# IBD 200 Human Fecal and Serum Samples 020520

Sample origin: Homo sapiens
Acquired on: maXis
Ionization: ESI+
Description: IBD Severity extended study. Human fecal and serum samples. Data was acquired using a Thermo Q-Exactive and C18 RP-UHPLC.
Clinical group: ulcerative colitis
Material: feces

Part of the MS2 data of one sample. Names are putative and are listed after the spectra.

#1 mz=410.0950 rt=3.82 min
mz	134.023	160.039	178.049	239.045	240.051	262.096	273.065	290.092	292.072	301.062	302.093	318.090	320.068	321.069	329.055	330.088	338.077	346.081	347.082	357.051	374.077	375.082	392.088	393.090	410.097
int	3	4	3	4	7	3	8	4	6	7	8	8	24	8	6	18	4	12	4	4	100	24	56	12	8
assignment	-	C9H6NO2+	-	-	C10H10NO6+	-	C17H9N2O2+	C17H12N3O2+	C16H10N3O3+	-	C18H12N3O2+	-	C17H10N3O4+ (loss of C3H6O3)	-	-	C19H12N3O3+ (loss of CH4O4)	-	C16H14N2O7+•	-	-	C20H12N3O5+ (loss of 2 H2O)	-	C20H14N3O6+ (loss of H2O)	-	precursor
#2 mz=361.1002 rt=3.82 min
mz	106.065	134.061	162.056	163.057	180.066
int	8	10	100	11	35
assignment	C7H8N+	C8H8NO+	C9H8NO2+	-	C9H10NO3+
#3 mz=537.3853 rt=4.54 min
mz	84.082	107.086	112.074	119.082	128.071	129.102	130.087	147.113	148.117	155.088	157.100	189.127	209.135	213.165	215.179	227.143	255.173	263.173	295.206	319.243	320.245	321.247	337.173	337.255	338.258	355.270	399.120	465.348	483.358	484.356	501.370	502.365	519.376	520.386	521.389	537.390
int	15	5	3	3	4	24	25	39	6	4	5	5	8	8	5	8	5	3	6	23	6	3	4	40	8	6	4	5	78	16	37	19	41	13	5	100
assignment	-	C8H11+	-	-	C6H10NO2+	C6H13N2O+	C6H12NO2+ (*C(CCCCN)C(=O)O)	C6H15N2O2+ (*NC(CCCCN)C(=O)O)	-	-	-	-	-	C16H21+	-	C16H19O+	C18H23O+	-	C21H27O+	-	-	-	-	-	-	-	-	C30H45N2O2+ (loss of H8O4)	C30H47N2O3+ (loss of 3 H2O)	-	C30H49N2O4+ (loss of 2 H2O)	-	-	C30H52N2O5+•	-	precursor
#4 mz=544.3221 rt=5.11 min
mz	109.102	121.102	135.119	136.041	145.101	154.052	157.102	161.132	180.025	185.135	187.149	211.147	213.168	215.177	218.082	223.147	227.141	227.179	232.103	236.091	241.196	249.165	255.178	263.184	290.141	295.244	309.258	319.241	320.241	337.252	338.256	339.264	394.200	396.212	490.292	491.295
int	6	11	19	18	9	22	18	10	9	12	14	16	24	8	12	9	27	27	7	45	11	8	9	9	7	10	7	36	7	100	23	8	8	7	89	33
assignment	C8H13+	C9H13+	-	-	C11H13+	-	C12H13+	C12H17+	-	-	C14H19+	-	-	-	C12H12NO3+	-	-	C17H23+	-	C12H14NO4+	C18H25+	C19H21+	-	-	-	C22H31+	C23H33+	C24H31+	-	C24H33O+	-	-	-	-	C28H42O7+•	-
#5 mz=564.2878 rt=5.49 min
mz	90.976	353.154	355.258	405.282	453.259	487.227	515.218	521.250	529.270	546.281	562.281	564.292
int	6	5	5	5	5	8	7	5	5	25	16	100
assignment	-	-	-	-	C25H35N5OS+•	C27H31N6OS+ (loss of C3H8FN)	-	C28H34FN6OS+ (loss of C2H5N)	-	C30H37FN7S+ (loss of H2O)	-	precursor

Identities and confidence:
1 (410.0950): Likely formula C20H15N3O7 ([M+H]+, ion C20H16N3O7+).
2 (361.1002): Likely formula C17H16N2O7 ([M+H]+, ion C17H17N2O7+).
3 (537.3853): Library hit: Lys-CA; C30H52N2O6; [M+H]+; CC(CCC(=O)NC(CCCCN)C(=O)O)C1CCC2C3C(O)CC4CC(O)CCC4(C)C3CC(O)C12C.
4 (544.3221): Likely formula C31H45NO7 ([M+H]+, ion C31H46NO7+). Class: Steroids and steroid derivatives.
Ranked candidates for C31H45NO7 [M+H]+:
- CC(CCC(=O)Nc1ccc(O)c(C(=O)O)c1)C1CCC2C3C(O)CC4CC(O)CCC4(C)C3CC(O)C12C (in silico), p=0.19
- something else, p=0.81
5 (564.2878): Formula only (level 4): C30H38FN7OS, [M+H]+.
